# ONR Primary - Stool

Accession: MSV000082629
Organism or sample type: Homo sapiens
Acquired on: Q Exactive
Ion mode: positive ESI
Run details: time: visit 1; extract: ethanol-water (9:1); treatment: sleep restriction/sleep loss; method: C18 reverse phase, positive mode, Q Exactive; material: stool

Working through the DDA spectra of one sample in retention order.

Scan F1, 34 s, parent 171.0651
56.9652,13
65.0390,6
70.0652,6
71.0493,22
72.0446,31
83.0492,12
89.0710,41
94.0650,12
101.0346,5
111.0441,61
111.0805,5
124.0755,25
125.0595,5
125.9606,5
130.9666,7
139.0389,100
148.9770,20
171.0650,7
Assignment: Ion C8H11O4+, likely [M+H]+ of C8H10O4; structure open.
Annotated peaks: m/z 171.0650 C8H11O4+ precursor; m/z 139.0389 C7H7O3+ (loss of CH4O); m/z 125.0595 C7H9O2+ (loss of CH2O2); m/z 111.0441 C6H7O2+ (loss of C2H4O2); m/z 83.0492 C5H7O+ (loss of C3H4O3); m/z 71.0493 C4H7O+ (loss of C4H4O3); m/z 65.0390 C5H5+ (loss of C3H6O4)

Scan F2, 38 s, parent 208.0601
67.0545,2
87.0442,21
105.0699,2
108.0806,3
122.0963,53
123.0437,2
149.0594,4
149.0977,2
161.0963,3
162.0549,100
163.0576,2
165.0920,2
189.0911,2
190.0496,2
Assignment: Ion C10H10NO4+, likely [M+H]+ of C10H9NO4; structure open.
Chance of each structure for C10H9NO4 [M+H]+: 2-(5,6-dihydroxy-1H-indol-3-yl)acetic acid, O=C(O)Cc1c[nH]c2cc(O)c(O)cc12 4%; JS-1, O=C(O)C1Cc2cc(O)c(O)cc2C=N1 3%; 6,7-dihydro-5H-[1,3]dioxolo[4,5-f]indole-6-carboxylic acid, O=C(O)C1Cc2cc3c(cc2N1)OCO3 3%; none of these 90%
Annotated peaks: m/z 162.0549 C9H8NO2+ (loss of CH2O2); m/z 149.0594 C9H9O2+ (loss of CHNO2); m/z 87.0442 C4H7O2+ (loss of C6H3NO2)

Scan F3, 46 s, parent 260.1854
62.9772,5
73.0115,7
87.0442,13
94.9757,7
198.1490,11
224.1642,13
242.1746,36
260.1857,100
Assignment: The ion is C13H26NO4+.
Annotated peaks: m/z 260.1857 C13H26NO4+ precursor; m/z 242.1746 C13H24NO3+ (loss of H2O); m/z 224.1642 C13H22NO2+ (loss of 2 H2O); m/z 198.1490 C11H20NO2+ (loss of C2H6O2); m/z 87.0442 C4H7O2+ (loss of C9H19NO2)

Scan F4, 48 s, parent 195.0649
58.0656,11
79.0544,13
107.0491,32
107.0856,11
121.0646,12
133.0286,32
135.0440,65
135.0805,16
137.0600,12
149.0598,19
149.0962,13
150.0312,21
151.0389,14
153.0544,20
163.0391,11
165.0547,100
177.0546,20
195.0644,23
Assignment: Ion C10H11O4+, likely [M+H]+ of C10H10O4; structure open.
Annotated peaks: m/z 195.0644 C10H11O4+ precursor; m/z 177.0546 C10H9O3+ (loss of H2O); m/z 165.0547 C9H9O3+ (loss of CH2O); m/z 163.0391 C9H7O3+ (loss of CH4O); m/z 153.0544 C8H9O3+ (loss of C2H2O); m/z 151.0389 C8H7O3+ (loss of C2H4O); m/z 150.0312 C8H6O3+•; m/z 149.0598 C9H9O2+ (loss of CH2O2); m/z 137.0600 C8H9O2+ (loss of C2H2O2); m/z 135.0440 C8H7O2+ (loss of C2H4O2); m/z 133.0286 C8H5O2+ (loss of C2H6O2); m/z 121.0646 C8H9O+ (loss of C2H2O3); m/z 107.0856 C8H11+ (loss of C2O4); m/z 107.0491 C7H7O+ (loss of C3H4O3); m/z 79.0544 C6H7+ (loss of C4H4O4)

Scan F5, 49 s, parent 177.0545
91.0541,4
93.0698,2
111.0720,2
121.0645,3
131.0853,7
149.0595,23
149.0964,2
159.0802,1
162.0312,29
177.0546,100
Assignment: The ion is C10H9O3+.
Annotated peaks: m/z 177.0546 C10H9O3+ precursor; m/z 162.0312 C9H6O3+•; m/z 149.0595 C9H9O2+ (loss of CO); m/z 121.0645 C8H9O+ (loss of C2O2); m/z 93.0698 C7H9+ (loss of C3O3); m/z 91.0541 C7H7+ (loss of C3H2O3)

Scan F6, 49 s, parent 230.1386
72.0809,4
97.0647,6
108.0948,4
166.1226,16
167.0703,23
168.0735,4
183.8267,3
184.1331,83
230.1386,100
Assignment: Ion C11H20NO4+, likely [M+H]+ of C11H19NO4; structure open. Class: Carboxylic acids and derivatives.
Chance of each structure for C11H19NO4 [M+H]+: 1-(5-carboxypentyl)pyrrolidine-2-carboxylic acid, O=C(O)CCCCCN1CCCC1C(=O)O 24%; CC(C)CC(C(=O)O)N1CCCC1C(=O)O 13%; O=C(O)CCCC(NC1CCCC1)C(=O)O 5%; C=CCCCNC(CCCC(=O)O)C(=O)O (in silico) 3%; none of these 55%
Annotated peaks: m/z 230.1386 C11H20NO4+ precursor; m/z 184.1331 C10H18NO2+ (loss of CH2O2); m/z 167.0703 C9H11O3+ (loss of C2H9NO); m/z 166.1226 C10H16NO+ (loss of CH2O2 + H2O); m/z 97.0647 C6H9O+ (loss of C5H11NO3); m/z 72.0809 C4H10N+ (loss of C7H10O4)

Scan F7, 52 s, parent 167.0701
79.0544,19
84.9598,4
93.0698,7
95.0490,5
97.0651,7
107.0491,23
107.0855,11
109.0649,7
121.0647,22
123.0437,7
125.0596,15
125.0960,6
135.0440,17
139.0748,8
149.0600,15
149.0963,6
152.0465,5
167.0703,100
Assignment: The ion is C9H11O3+.
Annotated peaks: m/z 167.0703 C9H11O3+ precursor; m/z 152.0465 C8H8O3+•; m/z 149.0600 C9H9O2+ (loss of H2O); m/z 139.0748 C8H11O2+ (loss of CO); m/z 135.0440 C8H7O2+ (loss of CH4O); m/z 125.0596 C7H9O2+ (loss of C2H2O); m/z 123.0437 C7H7O2+ (loss of C2H4O); m/z 121.0647 C8H9O+ (loss of CH2O2); m/z 109.0649 C7H9O+ (loss of C2H2O2); m/z 107.0491 C7H7O+ (loss of C2H4O2); m/z 97.0651 C6H9O+ (loss of C3H2O2); m/z 95.0490 C6H7O+ (loss of C3H4O2); m/z 93.0698 C7H9+ (loss of C2H2O3); m/z 79.0544 C6H7+ (loss of C3H4O3)

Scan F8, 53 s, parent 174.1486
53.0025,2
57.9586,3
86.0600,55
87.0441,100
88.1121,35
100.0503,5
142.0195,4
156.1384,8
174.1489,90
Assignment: Ion C9H20NO2+, likely [M+H]+ of C9H19NO2; structure open. Class: Carboxylic acids and derivatives.
Chance of each structure for C9H19NO2 [M+H]+: 4-(pentylamino)butanoic acid, CCCCCNCCCC(=O)O 31%; 4-(3-methylbutylamino)butanoic acid, CC(C)CCNCCCC(=O)O 5%; none of these 64%
Annotated peaks: m/z 174.1489 C9H20NO2+ precursor; m/z 156.1384 C9H18NO+ (loss of H2O); m/z 88.1121 C5H14N+ (loss of C4H6O2); m/z 87.0441 C4H7O2+ (loss of C5H13N); m/z 86.0600 C4H8NO+ (loss of C5H12O)

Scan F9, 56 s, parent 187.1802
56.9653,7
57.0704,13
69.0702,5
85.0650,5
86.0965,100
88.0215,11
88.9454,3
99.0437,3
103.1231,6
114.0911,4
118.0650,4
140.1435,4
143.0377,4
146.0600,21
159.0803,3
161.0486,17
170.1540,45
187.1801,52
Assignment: Ion C10H23N2O+, likely [M+H]+ of C10H22N2O; structure open. Class: Carboximidic acids and derivatives.
Chance of each structure for C10H22N2O [M+H]+: C5:0 Cadaverine, CCCCC(=O)NCCCCCN (in silico) 8%; N-(5-aminopentyl)-3-methylbutanamide, CC(C)CC(=O)NCCCCCN (in silico) 4%; none of these 88%
Annotated peaks: m/z 187.1801 C10H23N2O+ precursor; m/z 170.1540 C10H20NO+ (loss of NH3); m/z 103.1231 C5H15N2+ (loss of C5H8O); m/z 86.0965 C5H12N+ (loss of C5H11NO); m/z 85.0650 C5H9O+ (loss of C5H14N2); m/z 69.0702 C5H9+ (loss of C5H14N2O); m/z 57.0704 C4H9+ (loss of C6H14N2O)

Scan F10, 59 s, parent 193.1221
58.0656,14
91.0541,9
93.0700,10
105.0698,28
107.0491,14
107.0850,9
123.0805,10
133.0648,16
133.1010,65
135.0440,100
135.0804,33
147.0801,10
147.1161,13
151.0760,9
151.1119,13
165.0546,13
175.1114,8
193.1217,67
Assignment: The ion is C12H17O2+.
Annotated peaks: m/z 193.1217 C12H17O2+ precursor; m/z 175.1114 C12H15O+ (loss of H2O); m/z 151.1119 C10H15O+ (loss of C2H2O); m/z 151.0760 C9H11O2+ (loss of C3H6); m/z 147.1161 C11H15+ (loss of CH2O2); m/z 147.0801 C10H11O+ (loss of C2H6O); m/z 135.0440 C8H7O2+ (loss of C4H10); m/z 133.1010 C10H13+ (loss of C2H4O2); m/z 133.0648 C9H9O+ (loss of C3H8O); m/z 107.0850 C8H11+ (loss of C4H6O2); m/z 107.0491 C7H7O+ (loss of C5H10O); m/z 105.0698 C8H9+ (loss of C4H8O2); m/z 93.0700 C7H9+ (loss of C5H8O2); m/z 91.0541 C7H7+ (loss of C5H10O2)

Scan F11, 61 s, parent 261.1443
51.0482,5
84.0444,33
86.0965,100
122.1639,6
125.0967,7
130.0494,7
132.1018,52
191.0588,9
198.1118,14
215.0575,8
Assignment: Neutral formula C11H20N2O5 ([M+H]+); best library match gamma-Glutamylleucine, SMILES CC(C)CC(N=C(O)CCC(N)C(=O)O)C(=O)O. A positional isomer or stereoisomer could give the same spectrum. Belongs to Organic acids and derivatives / Carboxylic acids and derivatives.
Annotated peaks: m/z 198.1118 C10H16NO3+ (loss of CH5NO2); m/z 132.1018 C6H14NO2+ (loss of C5H7NO3); m/z 130.0494 C5H8NO3+ (loss of C6H13NO2); m/z 86.0965 C5H12N+ (loss of C6H9NO5); m/z 84.0444 C4H6NO+ (loss of C7H15NO4)

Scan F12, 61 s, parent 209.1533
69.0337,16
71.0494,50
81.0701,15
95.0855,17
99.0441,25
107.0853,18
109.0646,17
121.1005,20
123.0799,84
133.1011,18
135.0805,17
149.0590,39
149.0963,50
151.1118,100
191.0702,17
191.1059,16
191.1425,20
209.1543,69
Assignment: The ion is C13H21O2+.
Annotated peaks: m/z 209.1543 C13H21O2+ precursor; m/z 191.1425 C13H19O+ (loss of H2O); m/z 151.1118 C10H15O+ (loss of C3H6O); m/z 149.0963 C10H13O+ (loss of C3H8O); m/z 133.1011 C10H13+ (loss of C3H8O2); m/z 109.0646 C7H9O+ (loss of C6H12O); m/z 107.0853 C8H11+ (loss of C5H10O2); m/z 99.0441 C5H7O2+ (loss of C8H14); m/z 95.0855 C7H11+ (loss of C6H10O2); m/z 81.0701 C6H9+ (loss of C7H12O2); m/z 71.0494 C4H7O+ (loss of C9H14O); m/z 69.0337 C4H5O+ (loss of C9H16O)

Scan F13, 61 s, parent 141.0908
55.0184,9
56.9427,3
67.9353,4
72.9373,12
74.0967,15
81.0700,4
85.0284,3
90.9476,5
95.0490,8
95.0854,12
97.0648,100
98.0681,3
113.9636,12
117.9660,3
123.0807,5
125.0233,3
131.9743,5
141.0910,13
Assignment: The ion is C8H13O2+.
Chance of each structure for C8H12O2 [M+H]+: ethenyl hex-2-enoate, C=COC(=O)C=CCCC 23%; 6-ethenoxyhex-1-en-3-one, C=COCCCC(=O)C=C 7%; CCCC=CC(=O)CC=O (in silico) 5%; 5-oxooct-6-enal, CC=CC(=O)CCCC=O 4%; ethenyl 4-methylpent-2-enoate, C=COC(=O)C=CC(C)C 4%; none of these 57%
Annotated peaks: m/z 141.0910 C8H13O2+ precursor; m/z 97.0648 C6H9O+ (loss of C2H4O); m/z 95.0854 C7H11+ (loss of CH2O2); m/z 95.0490 C6H7O+ (loss of C2H6O); m/z 81.0700 C6H9+ (loss of C2H4O2); m/z 55.0184 C3H3O+ (loss of C5H10O)

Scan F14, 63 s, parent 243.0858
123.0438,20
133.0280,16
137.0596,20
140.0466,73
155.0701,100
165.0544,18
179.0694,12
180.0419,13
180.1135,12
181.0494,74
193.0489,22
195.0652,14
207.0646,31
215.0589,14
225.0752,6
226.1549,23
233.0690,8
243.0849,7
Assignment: Ion C11H15O6+, likely [M+H]+ of C11H14O6; structure open. Class: Organooxygen compounds.
Chance of each structure for C11H14O6 [M+H]+: 2,3-dihydroxy-1-(4-hydroxy-3,5-dimethoxyphenyl)propan-1-one, COc1cc(C(=O)C(O)CO)cc(OC)c1O 48%; methyl 2-hydroxy-2-(4-hydroxy-3,5-dimethoxyphenyl)acetate, COC(=O)C(O)c1cc(OC)c(O)c(OC)c1 4%; none of these 48%
Annotated peaks: m/z 243.0849 C11H15O6+ precursor; m/z 225.0752 C11H13O5+ (loss of H2O); m/z 207.0646 C11H11O4+ (loss of 2 H2O); m/z 195.0652 C10H11O4+ (loss of CH4O2); m/z 193.0489 C10H9O4+ (loss of CH6O2); m/z 181.0494 C9H9O4+ (loss of C2H6O2); m/z 180.0419 C9H8O4+•; m/z 179.0694 C10H11O3+ (loss of CH2O2 + H2O); m/z 165.0544 C9H9O3+ (loss of C2H6O3); m/z 155.0701 C8H11O3+ (loss of C3H4O3); m/z 140.0466 C7H8O3+•; m/z 137.0596 C8H9O2+ (loss of C3H6O4); m/z 133.0280 C8H5O2+ (loss of C3H10O4); m/z 123.0438 C7H7O2+ (loss of C4H8O4)

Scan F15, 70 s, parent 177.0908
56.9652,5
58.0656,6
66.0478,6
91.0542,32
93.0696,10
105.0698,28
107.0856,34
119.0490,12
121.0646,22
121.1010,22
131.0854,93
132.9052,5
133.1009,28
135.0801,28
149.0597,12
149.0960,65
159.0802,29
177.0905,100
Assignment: The ion is C11H13O2+.
Annotated peaks: m/z 177.0905 C11H13O2+ precursor; m/z 159.0802 C11H11O+ (loss of H2O); m/z 149.0960 C10H13O+ (loss of CO); m/z 149.0597 C9H9O2+ (loss of C2H4); m/z 133.1009 C10H13+ (loss of CO2); m/z 131.0854 C10H11+ (loss of CH2O2); m/z 121.0646 C8H9O+ (loss of C3H4O); m/z 119.0490 C8H7O+ (loss of C3H6O); m/z 107.0856 C8H11+ (loss of C3H2O2); m/z 105.0698 C8H9+ (loss of C3H4O2); m/z 93.0696 C7H9+ (loss of C4H4O2); m/z 91.0542 C7H7+ (loss of C4H6O2)

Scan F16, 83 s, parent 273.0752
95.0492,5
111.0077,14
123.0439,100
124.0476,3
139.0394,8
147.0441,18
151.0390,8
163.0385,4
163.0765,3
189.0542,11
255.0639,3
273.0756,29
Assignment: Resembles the [M+H]+ spectrum of Melilitocarpan B (COc1ccc2c(c1O)OCC1c3ccc(O)cc3OC21, m/z 287.0914); the precursor differs by -CH2. So [M+H]+ of C15H12O5. The scaffold is a hypothesis.
Annotated peaks: m/z 273.0756 C15H13O5+ precursor; m/z 163.0385 C9H7O3+ (loss of C6H6O2); m/z 147.0441 C9H7O2+ (loss of C6H6O3); m/z 139.0394 C7H7O3+ (loss of C8H6O2); m/z 123.0439 C7H7O2+ (loss of C8H6O3); m/z 95.0492 C6H7O+ (loss of C9H6O4)

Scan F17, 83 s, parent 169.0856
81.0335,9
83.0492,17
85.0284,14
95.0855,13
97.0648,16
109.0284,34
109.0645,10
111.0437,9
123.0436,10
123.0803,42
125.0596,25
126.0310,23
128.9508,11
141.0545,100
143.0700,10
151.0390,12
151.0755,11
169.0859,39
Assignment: The ion is C9H13O3+.
Annotated peaks: m/z 169.0859 C9H13O3+ precursor; m/z 151.0755 C9H11O2+ (loss of H2O); m/z 143.0700 C7H11O3+ (loss of C2H2); m/z 141.0545 C7H9O3+ (loss of C2H4); m/z 126.0310 C6H6O3+•; m/z 125.0596 C7H9O2+ (loss of C2H4O); m/z 123.0436 C7H7O2+ (loss of C2H6O); m/z 111.0437 C6H7O2+ (loss of C3H6O); m/z 109.0645 C7H9O+ (loss of C2H4O2); m/z 109.0284 C6H5O2+ (loss of C3H8O); m/z 97.0648 C6H9O+ (loss of C3H4O2); m/z 95.0855 C7H11+ (loss of C2H2O3); m/z 85.0284 C4H5O2+ (loss of C5H8O); m/z 83.0492 C5H7O+ (loss of C4H6O2); m/z 81.0335 C5H5O+ (loss of C4H8O2)

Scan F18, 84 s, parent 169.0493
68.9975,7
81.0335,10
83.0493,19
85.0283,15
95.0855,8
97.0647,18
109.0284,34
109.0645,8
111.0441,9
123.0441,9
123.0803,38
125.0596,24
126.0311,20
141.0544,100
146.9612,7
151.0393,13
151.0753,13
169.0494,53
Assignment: Ion C8H9O4+, likely [M+H]+ of C8H8O4; structure open.
Chance of each structure for C8H8O4 [M+H]+: 2,6-Dimethoxyquinone, COC1=CC(=O)C=C(OC)C1=O 18%; 2,5-Dimethoxy-1,4-benzoquinone, COC1=CC(=O)C(OC)=CC1=O 14%; 4,5-dimethoxycyclohexa-3,5-diene-1,2-dione, COC1=CC(=O)C(=O)C=C1OC 5%; 3,5-dimethoxycyclohexa-3,5-diene-1,2-dione, COC1=CC(=O)C(=O)C(OC)=C1 4%; none of these 59%
Annotated peaks: m/z 169.0494 C8H9O4+ precursor; m/z 151.0393 C8H7O3+ (loss of H2O); m/z 141.0544 C7H9O3+ (loss of CO); m/z 126.0311 C6H6O3+•; m/z 125.0596 C7H9O2+ (loss of CO2); m/z 123.0441 C7H7O2+ (loss of CH2O2); m/z 111.0441 C6H7O2+ (loss of C2H2O2); m/z 109.0284 C6H5O2+ (loss of C2H4O2); m/z 97.0647 C6H9O+ (loss of C2O3); m/z 85.0283 C4H5O2+ (loss of C4H4O2); m/z 83.0493 C5H7O+ (loss of C3H2O3); m/z 81.0335 C5H5O+ (loss of C3H4O3); m/z 68.9975 C3HO2+ (loss of C5H8O2)

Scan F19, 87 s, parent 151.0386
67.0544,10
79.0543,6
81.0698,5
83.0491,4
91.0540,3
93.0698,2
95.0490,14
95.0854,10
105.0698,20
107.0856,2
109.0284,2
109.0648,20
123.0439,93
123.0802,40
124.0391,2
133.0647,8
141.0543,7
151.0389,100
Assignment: The ion is C8H7O3+.
Chance of each structure: 2,6-bis(hydroxymethyl)cyclohexa-2,5-diene-1,4-dione, O=C1C=C(CO)C(=O)C(CO)=C1 as [M+H-H2O]+ 7%; 4-methyl-3,6-dioxocyclohexa-1,4-diene-1-carbaldehyde, CC1=CC(=O)C(C=O)=CC1=O as [M+H]+ 4%; 3,5-dihydroxy-4,6-dimethylcyclohexa-3,5-diene-1,2-dione, CC1=C(O)C(=O)C(=O)C(C)=C1O as [M+H-H2O]+ 3%; none of these 86%
Annotated peaks: m/z 151.0389 C8H7O3+ precursor; m/z 123.0439 C7H7O2+ (loss of CO); m/z 95.0490 C6H7O+ (loss of C2O2); m/z 79.0543 C6H7+ (loss of C2O3); m/z 67.0544 C5H7+ (loss of C3O3)

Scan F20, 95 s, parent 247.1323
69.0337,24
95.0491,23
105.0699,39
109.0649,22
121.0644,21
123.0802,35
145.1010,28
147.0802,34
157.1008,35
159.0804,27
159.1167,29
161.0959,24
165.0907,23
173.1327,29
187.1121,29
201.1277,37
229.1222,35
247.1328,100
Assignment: The ion is C15H19O3+. Class: Prenol lipids.
Annotated peaks: m/z 247.1328 C15H19O3+ precursor; m/z 229.1222 C15H17O2+ (loss of H2O); m/z 201.1277 C14H17O+ (loss of CH2O2); m/z 187.1121 C13H15O+ (loss of C2H4O2); m/z 173.1327 C13H17+ (loss of C2H2O3); m/z 165.0907 C10H13O2+ (loss of C5H6O); m/z 161.0959 C11H13O+ (loss of C4H6O2); m/z 159.1167 C12H15+ (loss of C3H4O3); m/z 159.0804 C11H11O+ (loss of C4H8O2); m/z 157.1008 C12H13+ (loss of C3H6O3); m/z 147.0802 C10H11O+ (loss of C5H8O2); m/z 145.1010 C11H13+ (loss of C4H6O3); m/z 121.0644 C8H9O+ (loss of C7H10O2); m/z 109.0649 C7H9O+ (loss of C8H10O2); m/z 105.0699 C8H9+ (loss of C7H10O3); m/z 95.0491 C6H7O+ (loss of C9H12O2); m/z 69.0337 C4H5O+ (loss of C11H14O2)

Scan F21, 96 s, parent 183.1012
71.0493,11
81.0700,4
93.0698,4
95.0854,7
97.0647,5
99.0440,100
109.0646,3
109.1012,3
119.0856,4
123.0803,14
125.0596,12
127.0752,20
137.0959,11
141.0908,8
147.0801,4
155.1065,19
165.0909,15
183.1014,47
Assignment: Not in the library, but it fragments like 4-Hydroxy-6-methyl-2-pyrone (Cc1cc(O)cc(=O)o1) offset by +56.0626 = +C4H8. So [M+H]+ of C10H14O3. Treat the relationship as a lead only.
Annotated peaks: m/z 183.1014 C10H15O3+ precursor; m/z 165.0909 C10H13O2+ (loss of H2O); m/z 155.1065 C9H15O2+ (loss of CO); m/z 141.0908 C8H13O2+ (loss of C2H2O); m/z 137.0959 C9H13O+ (loss of CH2O2); m/z 125.0596 C7H9O2+ (loss of C3H6O); m/z 109.1012 C8H13+ (loss of C2H2O3); m/z 99.0440 C5H7O2+ (loss of C5H8O); m/z 71.0493 C4H7O+ (loss of C6H8O2)

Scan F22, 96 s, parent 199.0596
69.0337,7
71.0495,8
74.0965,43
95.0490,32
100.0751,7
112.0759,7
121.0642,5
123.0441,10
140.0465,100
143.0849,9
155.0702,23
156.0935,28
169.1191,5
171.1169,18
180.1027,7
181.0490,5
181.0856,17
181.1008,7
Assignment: Ion C9H11O5+, likely [M+H]+ of C9H10O5; structure open. Class: Benzene and substituted derivatives.
Chance of each structure for C9H10O5 [M+H]+: Syringic acid, COc1cc(C(=O)O)cc(OC)c1O 17%; 3-Hydroxy-4,5-dimethoxybenzoic acid, COc1cc(C(=O)O)cc(O)c1OC 13%; none of these 70%
Annotated peaks: m/z 181.0490 C9H9O4+ (loss of H2O); m/z 155.0702 C8H11O3+ (loss of CO2); m/z 140.0465 C7H8O3+•; m/z 123.0441 C7H7O2+ (loss of C2H4O3); m/z 121.0642 C8H9O+ (loss of CH2O4); m/z 95.0490 C6H7O+ (loss of C3H4O4); m/z 71.0495 C4H7O+ (loss of C5H4O4); m/z 69.0337 C4H5O+ (loss of C5H6O4)

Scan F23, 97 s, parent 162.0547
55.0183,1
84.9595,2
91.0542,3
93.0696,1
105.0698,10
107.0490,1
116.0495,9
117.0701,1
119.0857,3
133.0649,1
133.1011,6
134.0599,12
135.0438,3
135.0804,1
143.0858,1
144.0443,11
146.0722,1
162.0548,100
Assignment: Ion C9H8NO2+, likely [M+H]+ of C9H7NO2; structure open.
Chance of each structure for C9H7NO2 [M+H]+: 3-hydroxy-1H-quinolin-2-one, O=c1[nH]c2ccccc2cc1O 6%; 2,8-Quinolinediol, O=c1ccc2cccc(O)c2[nH]1 6%; quinoline-2,6-diol, Oc1ccc2nc(O)ccc2c1 6%; 2,4-Quinolinediol, Oc1cc(O)c2ccccc2n1 5%; none of these 77%
Annotated peaks: m/z 162.0548 C9H8NO2+ precursor; m/z 144.0443 C9H6NO+ (loss of H2O); m/z 135.0438 C8H7O2+ (loss of HCN); m/z 134.0599 C8H8NO+ (loss of CO); m/z 116.0495 C8H6N+ (loss of CH2O2); m/z 107.0490 C7H7O+ (loss of C2HNO); m/z 91.0542 C7H7+ (loss of C2HNO2); m/z 55.0183 C3H3O+ (loss of C6H5NO)

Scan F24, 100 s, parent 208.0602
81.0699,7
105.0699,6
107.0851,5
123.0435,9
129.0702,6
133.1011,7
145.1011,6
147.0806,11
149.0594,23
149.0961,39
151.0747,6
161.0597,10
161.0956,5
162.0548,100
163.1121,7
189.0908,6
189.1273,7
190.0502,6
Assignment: The ion is C10H10NO4+.
Annotated peaks: m/z 190.0502 C10H8NO3+ (loss of H2O); m/z 162.0548 C9H8NO2+ (loss of CH2O2); m/z 149.0594 C9H9O2+ (loss of CHNO2); m/z 123.0435 C7H7O2+ (loss of C3H3NO2); m/z 105.0699 C8H9+ (loss of C2HNO4)

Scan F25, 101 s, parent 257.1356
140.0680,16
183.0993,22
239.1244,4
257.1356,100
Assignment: Ion C11H22NaO5+, likely [M+Na]+ of C11H22O5; structure open.
Annotated peaks: m/z 257.1356 C11H22NaO5+ precursor; m/z 239.1244 C11H20NaO4+ (loss of H2O); m/z 183.0993 C8H16NaO3+ (loss of C3H6O2)

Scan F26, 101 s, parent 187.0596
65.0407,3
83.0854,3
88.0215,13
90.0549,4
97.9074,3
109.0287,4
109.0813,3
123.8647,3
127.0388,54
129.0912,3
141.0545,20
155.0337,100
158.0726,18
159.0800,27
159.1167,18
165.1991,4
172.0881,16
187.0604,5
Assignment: Ion C8H11O5+, likely [M+H]+ of C8H10O5; structure open.
Chance of each structure for C8H10O5 [M+H]+: dimethyl (2Z,4E)-2-hydroxyhexa-2,4-dienedioate, COC(=O)C=CC=C(O)C(=O)OC 5%; 4R-Talactone B, COC(=O)CC1=C(O)C(=O)OC1C 5%; none of these 90%
Annotated peaks: m/z 187.0604 C8H11O5+ precursor; m/z 155.0337 C7H7O4+ (loss of CH4O); m/z 141.0545 C7H9O3+ (loss of CH2O2); m/z 127.0388 C6H7O3+ (loss of C2H4O2)

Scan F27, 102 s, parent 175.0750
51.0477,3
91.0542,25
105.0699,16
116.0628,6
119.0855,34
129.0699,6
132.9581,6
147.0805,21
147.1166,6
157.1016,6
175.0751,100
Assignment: The ion is C11H11O2+. Class: Coumarins and derivatives.
Annotated peaks: m/z 175.0751 C11H11O2+ precursor; m/z 147.0805 C10H11O+ (loss of CO); m/z 129.0699 C10H9+ (loss of CH2O2); m/z 119.0855 C9H11+ (loss of C2O2); m/z 116.0628 C9H8+•; m/z 105.0699 C8H9+ (loss of C3H2O2); m/z 91.0542 C7H7+ (loss of C4H4O2)

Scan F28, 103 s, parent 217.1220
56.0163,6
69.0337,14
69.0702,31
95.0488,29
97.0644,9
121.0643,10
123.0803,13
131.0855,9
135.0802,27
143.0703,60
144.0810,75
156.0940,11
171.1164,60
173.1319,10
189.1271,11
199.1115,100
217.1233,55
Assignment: The ion is C14H17O2+.
Annotated peaks: m/z 217.1233 C14H17O2+ precursor; m/z 199.1115 C14H15O+ (loss of H2O); m/z 189.1271 C13H17O+ (loss of CO); m/z 173.1319 C13H17+ (loss of CO2); m/z 171.1164 C13H15+ (loss of CH2O2); m/z 156.0940 C12H12+•; m/z 131.0855 C10H11+ (loss of C4H6O2); m/z 121.0643 C8H9O+ (loss of C6H8O); m/z 97.0644 C6H9O+ (loss of C8H8O); m/z 95.0488 C6H7O+ (loss of C8H10O); m/z 69.0702 C5H9+ (loss of C9H8O2); m/z 69.0337 C4H5O+ (loss of C10H12O)

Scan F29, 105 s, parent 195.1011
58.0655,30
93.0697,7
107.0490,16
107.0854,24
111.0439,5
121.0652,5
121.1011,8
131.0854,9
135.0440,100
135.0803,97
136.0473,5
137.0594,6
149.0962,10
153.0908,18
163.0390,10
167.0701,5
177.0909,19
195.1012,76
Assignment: Ion C11H15O3+, likely [M+H]+ of C11H14O3; structure open.
Annotated peaks: m/z 195.1012 C11H15O3+ precursor; m/z 177.0909 C11H13O2+ (loss of H2O); m/z 167.0701 C9H11O3+ (loss of C2H4); m/z 153.0908 C9H13O2+ (loss of C2H2O); m/z 149.0962 C10H13O+ (loss of CH2O2); m/z 137.0594 C8H9O2+ (loss of C3H6O); m/z 135.0440 C8H7O2+ (loss of C3H8O); m/z 131.0854 C10H11+ (loss of CH2O2 + H2O); m/z 121.0652 C8H9O+ (loss of C3H6O2); m/z 111.0439 C6H7O2+ (loss of C5H8O); m/z 107.0854 C8H11+ (loss of C3H4O3); m/z 107.0490 C7H7O+ (loss of C4H8O2); m/z 93.0697 C7H9+ (loss of C4H6O3)
